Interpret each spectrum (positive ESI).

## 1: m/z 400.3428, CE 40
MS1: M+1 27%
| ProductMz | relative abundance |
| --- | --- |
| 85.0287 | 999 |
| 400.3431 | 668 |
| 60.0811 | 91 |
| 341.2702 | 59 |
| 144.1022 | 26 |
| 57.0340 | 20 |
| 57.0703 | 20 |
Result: The ion is C23H46NO4+. Confidence 1.00. RT = 163 s.
Peak assignments: 60.0811 C3H10N+ | 85.0287 C4H5O2+ | 341.2702 C20H37O4+ | 400.3431 C23H46NO4+ precursor

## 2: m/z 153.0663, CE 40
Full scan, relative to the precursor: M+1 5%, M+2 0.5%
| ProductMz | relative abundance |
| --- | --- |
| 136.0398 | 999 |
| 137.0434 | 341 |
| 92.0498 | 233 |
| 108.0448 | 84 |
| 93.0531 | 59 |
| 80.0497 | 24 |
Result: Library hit: Cn1ccc(=O)c(C(=N)O)c1; C7H8N2O2; [M+H]+. RT = 168 s.
Peak assignments: 80.0497 C5H6N+ | 92.0498 C6H6N+ | 108.0448 C6H6NO+ | 136.0398 C7H6NO2+

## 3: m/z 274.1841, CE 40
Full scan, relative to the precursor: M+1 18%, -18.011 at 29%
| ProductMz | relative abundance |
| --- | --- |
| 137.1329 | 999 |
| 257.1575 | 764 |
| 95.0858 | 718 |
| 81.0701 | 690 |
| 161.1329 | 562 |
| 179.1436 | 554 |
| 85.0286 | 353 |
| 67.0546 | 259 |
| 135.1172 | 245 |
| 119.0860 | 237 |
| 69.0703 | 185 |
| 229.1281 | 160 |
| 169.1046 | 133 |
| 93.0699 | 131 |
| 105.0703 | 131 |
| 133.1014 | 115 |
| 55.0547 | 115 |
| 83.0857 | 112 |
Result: The ion is C14H28NO2S+. Confidence 0.96. RT = 169 s.
Peak assignments: 55.0547 C4H7+ | 67.0546 C5H7+ | 69.0703 C5H9+ | 81.0701 C6H9+ | 83.0857 C6H11+ | 85.0286 C4H5O2+ | 93.0699 C7H9+ | 95.0858 C7H11+ | 105.0703 C8H9+ | 119.0860 C9H11+ | 133.1014 C10H13+ | 135.1172 C10H15+ | 137.1329 C10H17+ | 161.1329 C12H17+ | 169.1046 C10H17S+ | 179.1436 C12H19O+ | 257.1575 C14H25O2S+

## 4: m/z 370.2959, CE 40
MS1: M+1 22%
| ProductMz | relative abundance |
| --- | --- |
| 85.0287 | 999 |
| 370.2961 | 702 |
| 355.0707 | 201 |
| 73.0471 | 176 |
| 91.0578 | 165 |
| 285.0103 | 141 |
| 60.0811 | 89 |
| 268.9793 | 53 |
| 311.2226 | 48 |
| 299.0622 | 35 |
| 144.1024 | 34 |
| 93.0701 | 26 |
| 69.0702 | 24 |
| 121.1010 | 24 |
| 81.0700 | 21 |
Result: Lipid: CAR 14:1 (C21H39NO4, [M+H]+). The chain is known only by its carbons and double bonds. RT = 160 s.
Peak assignments: 60.0811 C3H10N+ | 85.0287 C4H5O2+ | 311.2226 C18H31O4+ | 370.2961 C21H40NO4+ precursor

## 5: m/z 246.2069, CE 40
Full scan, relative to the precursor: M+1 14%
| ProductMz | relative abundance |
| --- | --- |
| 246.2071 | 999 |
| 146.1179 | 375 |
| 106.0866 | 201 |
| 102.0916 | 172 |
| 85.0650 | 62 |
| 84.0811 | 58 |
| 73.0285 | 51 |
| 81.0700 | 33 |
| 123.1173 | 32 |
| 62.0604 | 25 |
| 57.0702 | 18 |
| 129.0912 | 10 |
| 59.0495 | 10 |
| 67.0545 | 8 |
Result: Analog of 4-Hydroxy-1-(2-hydroxyethyl)-2,2,6,6-tetramethylpiperidine (CC1(C)CC(O)CC(C)(C)N1CCO); mass difference +44.0262, +C2H4O. Likely C13H27NO3, observed as [M+H]+. Treat the relationship as a lead only. RT = 162 s.
Peak assignments: 57.0702 C4H9+ | 59.0495 C3H7O+ | 62.0604 C2H8NO+ | 67.0545 C5H7+ | 81.0700 C6H9+ | 84.0811 C5H10N+ | 85.0650 C5H9O+ | 102.0916 C5H12NO+ | 106.0866 C4H12NO2+ | 123.1173 C9H15+ | 129.0912 C7H13O2+ | 146.1179 C7H16NO2+ | 246.2071 C13H28NO3+ precursor

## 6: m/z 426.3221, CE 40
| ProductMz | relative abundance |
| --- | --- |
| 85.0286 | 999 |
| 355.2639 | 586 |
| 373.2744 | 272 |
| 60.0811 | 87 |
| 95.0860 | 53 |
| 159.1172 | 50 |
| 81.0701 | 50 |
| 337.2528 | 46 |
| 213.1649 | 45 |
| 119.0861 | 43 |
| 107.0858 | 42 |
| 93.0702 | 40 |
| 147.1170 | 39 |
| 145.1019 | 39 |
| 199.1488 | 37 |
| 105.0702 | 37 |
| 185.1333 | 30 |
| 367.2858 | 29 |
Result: The ion is C24H44NO5+. Class: Steroids and steroid derivatives. Confidence 1.00. RT = 166 s.
Peak assignments: 81.0701 C6H9+ | 85.0286 C4H5O2+ | 95.0860 C7H11+ | 107.0858 C8H11+ | 119.0861 C9H11+ | 159.1172 C12H15+ | 213.1649 C16H21+ | 337.2528 C24H33O+ | 355.2639 C24H35O2+ | 373.2744 C24H37O3+

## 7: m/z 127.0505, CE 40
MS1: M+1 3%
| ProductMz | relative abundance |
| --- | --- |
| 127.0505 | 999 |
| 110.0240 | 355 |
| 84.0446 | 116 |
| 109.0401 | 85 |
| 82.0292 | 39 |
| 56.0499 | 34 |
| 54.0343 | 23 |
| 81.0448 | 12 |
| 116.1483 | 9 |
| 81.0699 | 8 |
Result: Level 2: Thymine | C5H6N2O2 | [M+H]+ | Cc1cnc(O)nc1O. RT = 169 s.
Peak assignments: 54.0343 C3H4N+ | 56.0499 C3H6N+ | 81.0448 C4H5N2+ | 82.0292 C4H4NO+ | 84.0446 C4H6NO+ | 109.0401 C5H5N2O+ | 110.0240 C5H4NO2+ | 127.0505 C5H7N2O2+ precursor

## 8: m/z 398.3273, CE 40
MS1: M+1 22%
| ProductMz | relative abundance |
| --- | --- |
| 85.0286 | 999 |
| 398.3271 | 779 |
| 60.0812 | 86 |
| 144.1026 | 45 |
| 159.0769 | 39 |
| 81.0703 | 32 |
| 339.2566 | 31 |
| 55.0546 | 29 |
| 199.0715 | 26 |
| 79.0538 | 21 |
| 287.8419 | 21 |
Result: The ion is C23H44NO4+. Class: Fatty Acyls. Confidence 1.00. RT = 161 s.
Peak assignments: 60.0812 C3H10N+ | 85.0286 C4H5O2+ | 144.1026 C7H14NO2+ | 398.3271 C23H44NO4+ precursor

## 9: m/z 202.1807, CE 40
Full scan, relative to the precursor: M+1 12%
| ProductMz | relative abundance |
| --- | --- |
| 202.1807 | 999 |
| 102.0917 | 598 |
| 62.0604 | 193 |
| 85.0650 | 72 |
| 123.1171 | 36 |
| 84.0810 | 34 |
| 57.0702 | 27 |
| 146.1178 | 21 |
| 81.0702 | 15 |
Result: Putatively 4-Hydroxy-1-(2-hydroxyethyl)-2,2,6,6-tetramethylpiperidine (C11H23NO2, [M+H]+): CC1(C)CC(O)CC(C)(C)N1CCO. RT = 166 s.
Peak assignments: 57.0702 C4H9+ | 62.0604 C2H8NO+ | 81.0702 C6H9+ | 84.0810 C5H10N+ tetrahydropyridinium (piperidine type) | 85.0650 C5H9O+ | 102.0917 C5H12NO+ | 123.1171 C9H15+ | 146.1178 C7H16NO2+ | 202.1807 C11H24NO2+ precursor

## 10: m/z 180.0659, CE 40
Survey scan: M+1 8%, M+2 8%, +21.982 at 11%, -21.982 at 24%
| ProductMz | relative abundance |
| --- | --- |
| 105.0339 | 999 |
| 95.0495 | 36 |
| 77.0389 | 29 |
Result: The ion is C9H10NO3+. Class: Benzene and substituted derivatives. Confidence 1.00. RT = 167 s.
Peak assignments: 105.0339 C7H5O+

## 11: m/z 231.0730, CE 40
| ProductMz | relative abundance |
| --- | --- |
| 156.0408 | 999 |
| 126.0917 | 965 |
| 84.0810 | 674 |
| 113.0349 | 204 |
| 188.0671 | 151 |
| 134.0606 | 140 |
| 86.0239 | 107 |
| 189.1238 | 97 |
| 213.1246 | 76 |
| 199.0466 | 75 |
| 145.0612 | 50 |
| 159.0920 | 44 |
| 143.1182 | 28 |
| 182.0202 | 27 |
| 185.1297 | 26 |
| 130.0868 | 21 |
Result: Ion C7H11N4O5+, likely [M+H]+ of C7H10N4O5; structure open. Confidence 0.97. RT = 168 s.
Peak assignments: 84.0810 C5H10N+ | 86.0239 C3H4NO2+ | 113.0349 C4H5N2O2+ | 145.0612 C5H9N2O3+ | 156.0408 C5H6N3O3+ | 188.0671 C6H10N3O4+ | 199.0466 C6H7N4O4+

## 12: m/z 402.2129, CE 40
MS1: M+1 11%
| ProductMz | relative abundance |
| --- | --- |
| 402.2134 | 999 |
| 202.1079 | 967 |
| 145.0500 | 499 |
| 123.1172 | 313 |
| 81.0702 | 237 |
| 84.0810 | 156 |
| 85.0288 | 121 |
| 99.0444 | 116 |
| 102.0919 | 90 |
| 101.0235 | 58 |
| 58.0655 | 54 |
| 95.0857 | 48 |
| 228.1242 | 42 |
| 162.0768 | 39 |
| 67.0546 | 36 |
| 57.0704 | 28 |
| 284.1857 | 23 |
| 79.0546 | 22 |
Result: The ion is C19H32NO8+. Class: Carboxylic acids and derivatives. Confidence 0.98. RT = 168 s.
Peak assignments: 58.0655 C3H8N+ | 81.0702 C6H9+ | 84.0810 C5H10N+ | 85.0288 C4H5O2+ | 95.0857 C7H11+ | 99.0444 C5H7O2+ | 101.0235 C4H5O3+ | 102.0919 C5H12NO+ | 123.1172 C9H15+ | 145.0500 C6H9O4+ | 202.1079 C9H16NO4+ | 228.1242 C11H18NO4+ | 402.2134 C19H32NO8+ precursor

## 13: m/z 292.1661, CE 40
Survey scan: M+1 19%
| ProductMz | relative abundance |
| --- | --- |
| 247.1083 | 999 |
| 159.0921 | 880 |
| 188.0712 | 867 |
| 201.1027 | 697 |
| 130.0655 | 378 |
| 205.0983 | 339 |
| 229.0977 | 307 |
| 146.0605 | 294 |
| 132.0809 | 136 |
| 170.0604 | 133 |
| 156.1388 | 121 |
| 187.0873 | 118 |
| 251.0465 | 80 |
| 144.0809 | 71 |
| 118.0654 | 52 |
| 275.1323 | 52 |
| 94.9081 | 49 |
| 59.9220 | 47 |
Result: The ion is C15H22N3O3+. Class: Carboxylic acids and derivatives. Confidence 1.00. RT = 169 s.
Peak assignments: 118.0654 C8H8N+ | 130.0655 C9H8N+ | 132.0809 C9H10N+ | 144.0809 C10H10N+ | 146.0605 C9H8NO+ | 156.1388 C9H18NO+ | 159.0921 C10H11N2+ | 187.0873 C11H11N2O+ | 188.0712 C11H10NO2+ | 201.1027 C12H13N2O+ | 205.0983 C11H13N2O2+ | 229.0977 C13H13N2O2+ | 247.1083 C13H15N2O3+

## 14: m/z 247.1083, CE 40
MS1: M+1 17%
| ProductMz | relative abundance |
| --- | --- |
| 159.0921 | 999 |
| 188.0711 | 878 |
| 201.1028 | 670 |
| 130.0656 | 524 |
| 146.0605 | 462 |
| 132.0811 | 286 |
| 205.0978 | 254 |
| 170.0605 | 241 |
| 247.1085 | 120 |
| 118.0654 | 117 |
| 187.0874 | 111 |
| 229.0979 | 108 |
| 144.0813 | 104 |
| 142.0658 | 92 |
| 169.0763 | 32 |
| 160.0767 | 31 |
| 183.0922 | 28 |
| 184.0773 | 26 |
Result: N-Acetyltryptophan, C13H14N2O3, [M+H]+, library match (level 2). SMILES CC(=O)NC(Cc1c[nH]c2ccccc12)C(=O)O Regioisomers cannot be ruled out by MS2. Possibly an in-source product of scan 13. RT = 168 s.
Peak assignments: 118.0654 C8H8N+ (*c1c[nH]c2ccccc12) | 130.0656 C9H8N+ indolylmethyl (quinolinium) | 132.0811 C9H10N+ (*Cc1c[nH]c2ccccc12) | 142.0658 C10H8N+ | 144.0813 C10H10N+ | 146.0605 C9H8NO+ | 159.0921 C10H11N2+ tryptophan immonium | 160.0767 C10H10NO+ | 169.0763 C11H9N2+ | 170.0605 C11H8NO+ | 183.0922 C12H11N2+ | 187.0874 C11H11N2O+ | 188.0711 C11H10NO2+ (*C(Cc1c[nH]c2ccccc12)C(=O)O) | 201.1028 C12H13N2O+ | 205.0978 C11H13N2O2+ | 229.0979 C13H13N2O2+ | 247.1085 C13H15N2O3+ precursor

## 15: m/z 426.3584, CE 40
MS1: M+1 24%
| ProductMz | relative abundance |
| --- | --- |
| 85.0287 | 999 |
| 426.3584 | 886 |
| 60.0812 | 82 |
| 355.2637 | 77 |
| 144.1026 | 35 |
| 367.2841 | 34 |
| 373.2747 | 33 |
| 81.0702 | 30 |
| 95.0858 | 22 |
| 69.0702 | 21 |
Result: The ion is C25H48NO4+. Confidence 1.00. RT = 163 s.
Peak assignments: 60.0812 C3H10N+ | 85.0287 C4H5O2+ | 426.3584 C25H48NO4+ precursor

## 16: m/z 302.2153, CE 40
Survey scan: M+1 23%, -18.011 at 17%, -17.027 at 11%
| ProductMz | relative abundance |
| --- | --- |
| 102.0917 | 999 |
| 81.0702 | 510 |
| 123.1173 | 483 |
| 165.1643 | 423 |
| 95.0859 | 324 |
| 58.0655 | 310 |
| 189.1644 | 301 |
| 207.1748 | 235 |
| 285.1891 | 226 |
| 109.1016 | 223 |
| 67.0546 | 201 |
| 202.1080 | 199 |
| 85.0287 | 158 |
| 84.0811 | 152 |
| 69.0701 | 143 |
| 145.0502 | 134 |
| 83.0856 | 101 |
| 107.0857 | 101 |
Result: Best formula C16H31NO2S as [M+H]+; not identified further. RT = 168 s.
Peak assignments: 58.0655 C3H8N+ | 67.0546 C5H7+ | 69.0701 C5H9+ | 81.0702 C6H9+ | 83.0856 C6H11+ | 84.0811 C5H10N+ | 85.0287 C4H5O2+ | 95.0859 C7H11+ | 102.0917 C5H12NO+ | 107.0857 C8H11+ | 109.1016 C8H13+ | 123.1173 C9H15+ | 165.1643 C12H21+ | 189.1644 C14H21+ | 207.1748 C14H23O+ | 285.1891 C16H29O2S+

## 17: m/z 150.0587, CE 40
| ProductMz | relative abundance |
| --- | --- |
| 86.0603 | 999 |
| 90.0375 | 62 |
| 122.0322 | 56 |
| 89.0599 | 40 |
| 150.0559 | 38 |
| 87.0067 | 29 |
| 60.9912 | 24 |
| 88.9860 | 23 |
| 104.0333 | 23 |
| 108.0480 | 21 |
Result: Ion C5H12NO2S+, likely [M+H]+ of C5H11NO2S; structure open. Confidence 0.97. RT = 168 s.
Peak assignments: 86.0603 C4H8NO+ | 89.0599 C4H9O2+ | 90.0375 C3H8NS+

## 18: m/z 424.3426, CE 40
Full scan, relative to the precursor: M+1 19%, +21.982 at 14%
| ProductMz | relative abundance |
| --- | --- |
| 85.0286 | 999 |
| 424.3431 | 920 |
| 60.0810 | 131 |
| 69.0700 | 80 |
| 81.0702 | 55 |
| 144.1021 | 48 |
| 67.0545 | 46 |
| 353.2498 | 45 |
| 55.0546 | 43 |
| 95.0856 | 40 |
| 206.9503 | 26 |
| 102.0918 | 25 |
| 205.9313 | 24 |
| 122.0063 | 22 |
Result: The ion is C25H46NO4+. Confidence 1.00. RT = 160 s.
Peak assignments: 55.0546 C4H7+ | 60.0810 C3H10N+ | 67.0545 C5H7+ | 69.0700 C5H9+ | 81.0702 C6H9+ | 85.0286 C4H5O2+ | 95.0856 C7H11+ | 144.1021 C7H14NO2+ | 424.3431 C25H46NO4+ precursor

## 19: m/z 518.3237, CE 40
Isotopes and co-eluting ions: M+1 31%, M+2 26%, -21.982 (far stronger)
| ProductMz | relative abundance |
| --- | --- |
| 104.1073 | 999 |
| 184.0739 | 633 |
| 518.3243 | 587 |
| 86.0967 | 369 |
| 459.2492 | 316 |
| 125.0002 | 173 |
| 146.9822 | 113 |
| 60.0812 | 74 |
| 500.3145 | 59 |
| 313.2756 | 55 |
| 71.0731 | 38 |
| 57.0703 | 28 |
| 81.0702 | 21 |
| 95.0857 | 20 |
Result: [M+Na]+ of C24H50NO7P. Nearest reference: LPC 16:0; the fit is partial. The spectrum gives chain length, not branching or attachment site. RT = 162 s.
Peak assignments: 57.0703 C4H9+ | 60.0812 C3H10N+ | 81.0702 C6H9+ | 86.0967 C5H12N+ | 95.0857 C7H11+ | 104.1073 C5H14NO+ | 146.9822 C2H5NaO4P+ | 313.2756 C19H37O3+ | 459.2492 C21H41NaO7P+ | 518.3243 C24H50NNaO7P+ precursor

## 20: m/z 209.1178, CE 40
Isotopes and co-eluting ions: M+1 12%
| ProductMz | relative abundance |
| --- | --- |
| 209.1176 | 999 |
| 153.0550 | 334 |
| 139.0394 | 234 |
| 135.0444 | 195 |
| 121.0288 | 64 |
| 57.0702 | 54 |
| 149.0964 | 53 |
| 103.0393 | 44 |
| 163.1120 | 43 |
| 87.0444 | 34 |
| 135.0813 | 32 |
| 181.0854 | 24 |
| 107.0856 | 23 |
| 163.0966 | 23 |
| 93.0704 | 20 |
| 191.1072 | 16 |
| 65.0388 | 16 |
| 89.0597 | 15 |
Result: The ion is C12H17O3+. Confidence 1.00. RT = 169 s.
Peak assignments: 57.0702 C4H9+ | 65.0388 C5H5+ | 87.0444 C4H7O2+ | 93.0704 C7H9+ | 103.0393 C4H7O3+ | 107.0856 C8H11+ | 121.0288 C7H5O2+ | 135.0444 C8H7O2+ | 135.0813 C9H11O+ | 139.0394 C7H7O3+ | 149.0964 C10H13O+ | 153.0550 C8H9O3+ | 163.1120 C11H15O+ | 191.1072 C12H15O2+ | 209.1176 C12H17O3+ precursor

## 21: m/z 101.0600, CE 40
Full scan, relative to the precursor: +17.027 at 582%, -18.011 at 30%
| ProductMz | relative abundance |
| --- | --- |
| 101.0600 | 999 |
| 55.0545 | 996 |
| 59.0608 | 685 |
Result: The ion is C5H9O2+. Possibly formed in the source. Confidence 1.00. RT = 158 s.
Peak assignments: 55.0545 C4H7+ | 101.0600 C5H9O2+ precursor

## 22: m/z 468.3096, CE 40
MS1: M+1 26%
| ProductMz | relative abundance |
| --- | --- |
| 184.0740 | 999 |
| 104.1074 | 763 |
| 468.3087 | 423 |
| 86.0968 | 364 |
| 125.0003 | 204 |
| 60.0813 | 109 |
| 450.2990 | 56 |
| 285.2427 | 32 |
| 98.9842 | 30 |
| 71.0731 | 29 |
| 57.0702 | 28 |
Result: [M+H]+ of LPC 14:0, C22H46NO7P (rule-based lipid annotation). RT = 164 s.
Peak assignments: 60.0813 C3H10N+ | 86.0968 C5H12N+ | 104.1074 C5H14NO+ | 125.0003 C2H6O4P+ | 184.0740 C5H15NO4P+ | 450.2990 C22H45NO6P+ | 468.3087 C22H47NO7P+ precursor

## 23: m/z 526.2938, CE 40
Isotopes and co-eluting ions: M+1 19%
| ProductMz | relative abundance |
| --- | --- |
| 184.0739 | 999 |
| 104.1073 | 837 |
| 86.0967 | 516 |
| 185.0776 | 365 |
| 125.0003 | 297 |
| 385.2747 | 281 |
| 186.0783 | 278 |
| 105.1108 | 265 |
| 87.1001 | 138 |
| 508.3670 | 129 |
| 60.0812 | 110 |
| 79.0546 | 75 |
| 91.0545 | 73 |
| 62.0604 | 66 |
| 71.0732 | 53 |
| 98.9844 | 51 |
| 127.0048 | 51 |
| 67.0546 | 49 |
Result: The ion is C27H45NO7P+. Class: Glycerophospholipids. Confidence 0.96. RT = 168 s.
Peak assignments: 60.0812 C3H10N+ | 62.0604 C2H8NO+ | 67.0546 C5H7+ | 79.0546 C6H7+ | 86.0967 C5H12N+ | 91.0545 C7H7+ | 98.9844 H4O4P+ | 104.1073 C5H14NO+ | 125.0003 C2H6O4P+ | 184.0739 C5H15NO4P+ | 385.2747 C25H37O3+

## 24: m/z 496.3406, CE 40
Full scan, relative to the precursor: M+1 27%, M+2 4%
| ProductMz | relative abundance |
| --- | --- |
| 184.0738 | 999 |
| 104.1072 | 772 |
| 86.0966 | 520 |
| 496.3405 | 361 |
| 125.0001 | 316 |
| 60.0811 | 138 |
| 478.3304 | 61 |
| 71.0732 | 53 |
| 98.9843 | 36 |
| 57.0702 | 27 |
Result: LPC 16:0, C24H50NO7P, [M+H]+; lysophosphatidylcholine by its class-specific fragments. RT = 159 s.
Peak assignments: 60.0811 C3H10N+ | 86.0966 C5H12N+ | 104.1072 C5H14NO+ | 125.0001 C2H6O4P+ | 184.0738 C5H15NO4P+ | 478.3304 C24H49NO6P+ | 496.3405 C24H51NO7P+ precursor

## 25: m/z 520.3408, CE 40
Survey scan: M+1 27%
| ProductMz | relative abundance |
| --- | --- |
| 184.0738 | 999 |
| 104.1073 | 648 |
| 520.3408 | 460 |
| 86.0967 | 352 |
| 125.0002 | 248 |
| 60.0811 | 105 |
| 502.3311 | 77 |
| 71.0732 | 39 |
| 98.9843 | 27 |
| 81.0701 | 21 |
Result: Fragments are those of a lysophosphatidylcholine. Mass fits LPC 18:2, C26H50NO7P, as [M+H]+. RT = 162 s.
Peak assignments: 60.0811 C3H10N+ | 86.0967 C5H12N+ | 104.1073 C5H14NO+ | 125.0002 C2H6O4P+ | 184.0738 C5H15NO4P+ | 502.3311 C26H49NO6P+ | 520.3408 C26H51NO7P+ precursor

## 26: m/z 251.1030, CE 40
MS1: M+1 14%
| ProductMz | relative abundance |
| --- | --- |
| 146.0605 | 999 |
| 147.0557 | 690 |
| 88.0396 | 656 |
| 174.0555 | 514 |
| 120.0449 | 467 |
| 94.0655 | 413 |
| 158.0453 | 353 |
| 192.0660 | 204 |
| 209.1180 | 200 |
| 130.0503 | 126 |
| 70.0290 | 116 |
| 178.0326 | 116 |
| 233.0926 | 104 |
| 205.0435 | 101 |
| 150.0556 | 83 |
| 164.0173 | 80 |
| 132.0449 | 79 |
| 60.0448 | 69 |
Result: C12H14N2O4, [M+H]+: CC(=O)NC(CC(=O)c1ccccc1N)C(=O)O or an isomer (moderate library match). RT = 167 s.
Peak assignments: 60.0448 C2H6NO+ | 70.0290 C3H4NO+ | 88.0396 C3H6NO2+ | 94.0655 C6H8N+ | 120.0449 C7H6NO+ | 130.0503 C5H8NO3+ | 132.0449 C8H6NO+ | 146.0605 C9H8NO+ | 150.0556 C8H8NO2+ | 158.0453 C6H8NO4+ | 174.0555 C10H8NO2+ | 192.0660 C10H10NO3+ | 233.0926 C12H13N2O3+

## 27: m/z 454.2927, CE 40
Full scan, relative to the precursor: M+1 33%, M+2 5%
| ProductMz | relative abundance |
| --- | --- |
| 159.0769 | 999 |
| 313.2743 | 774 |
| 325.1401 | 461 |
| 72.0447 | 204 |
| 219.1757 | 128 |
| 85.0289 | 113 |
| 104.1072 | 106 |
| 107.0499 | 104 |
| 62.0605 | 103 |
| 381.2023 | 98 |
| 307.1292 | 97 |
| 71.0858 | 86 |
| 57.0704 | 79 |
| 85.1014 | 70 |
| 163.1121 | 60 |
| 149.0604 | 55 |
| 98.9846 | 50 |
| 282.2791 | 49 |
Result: Lipid: LPE 16:0 (C21H44NO7P, [M+H]+). RT = 161 s.
Peak assignments: 57.0704 C4H9+ | 62.0605 C2H8NO+ | 71.0858 C5H11+ | 72.0447 C3H6NO+ | 85.0289 C4H5O2+ | 85.1014 C6H13+ | 98.9846 H4O4P+ | 107.0499 C7H7O+ | 149.0604 C9H9O2+ | 163.1121 C11H15O+ | 219.1757 C15H23O+ | 282.2791 C18H36NO+ | 313.2743 C19H37O3+

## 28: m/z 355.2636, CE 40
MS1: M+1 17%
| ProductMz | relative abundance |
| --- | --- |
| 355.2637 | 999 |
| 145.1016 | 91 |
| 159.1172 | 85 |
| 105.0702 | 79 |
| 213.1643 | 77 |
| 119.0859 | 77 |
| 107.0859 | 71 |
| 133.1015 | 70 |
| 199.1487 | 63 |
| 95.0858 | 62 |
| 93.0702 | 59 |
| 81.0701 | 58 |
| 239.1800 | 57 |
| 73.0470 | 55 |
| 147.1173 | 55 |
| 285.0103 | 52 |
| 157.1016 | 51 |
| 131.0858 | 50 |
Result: The ion is C24H35O2+. Class: Steroids and steroid derivatives. Possibly formed in the source. Confidence 1.00. RT = 167 s.
Peak assignments: 81.0701 C6H9+ | 93.0702 C7H9+ | 95.0858 C7H11+ | 105.0702 C8H9+ | 107.0859 C8H11+ | 119.0859 C9H11+ | 131.0858 C10H11+ | 133.1015 C10H13+ | 145.1016 C11H13+ | 147.1173 C11H15+ | 157.1016 C12H13+ | 159.1172 C12H15+ | 199.1487 C15H19+ | 213.1643 C16H21+ | 239.1800 C18H23+ | 355.2637 C24H35O2+ precursor

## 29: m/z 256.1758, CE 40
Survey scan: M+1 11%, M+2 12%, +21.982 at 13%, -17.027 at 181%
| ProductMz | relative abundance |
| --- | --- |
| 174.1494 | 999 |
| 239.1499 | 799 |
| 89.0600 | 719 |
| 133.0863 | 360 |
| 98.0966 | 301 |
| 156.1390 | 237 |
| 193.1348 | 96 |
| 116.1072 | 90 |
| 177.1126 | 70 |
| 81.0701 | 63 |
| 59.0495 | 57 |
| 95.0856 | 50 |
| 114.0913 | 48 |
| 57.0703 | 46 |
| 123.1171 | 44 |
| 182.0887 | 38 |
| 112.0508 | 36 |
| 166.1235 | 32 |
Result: The ion is C10H26NO6+. Class: Organooxygen compounds. Confidence 1.00. RT = 161 s.
Peak assignments: 57.0703 C4H9+ | 59.0495 C3H7O+ | 81.0701 C6H9+ | 89.0600 C4H9O2+ | 95.0856 C7H11+ | 123.1171 C9H15+ | 133.0863 C6H13O3+ | 156.1390 C9H18NO+ | 174.1494 C9H20NO2+ | 177.1126 C8H17O4+ | 239.1499 C10H23O6+

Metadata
Mass spectrometer: Thermo Q Exactive HF-X Orbitrap
This injection: method: positive ion data-dependent MS/MS; run type: pooled QC; chromatography: HILIC; SeQuant ZIC- pHILIC (150 x 2.1mm,5um); material: Blood (serum)
Dataset: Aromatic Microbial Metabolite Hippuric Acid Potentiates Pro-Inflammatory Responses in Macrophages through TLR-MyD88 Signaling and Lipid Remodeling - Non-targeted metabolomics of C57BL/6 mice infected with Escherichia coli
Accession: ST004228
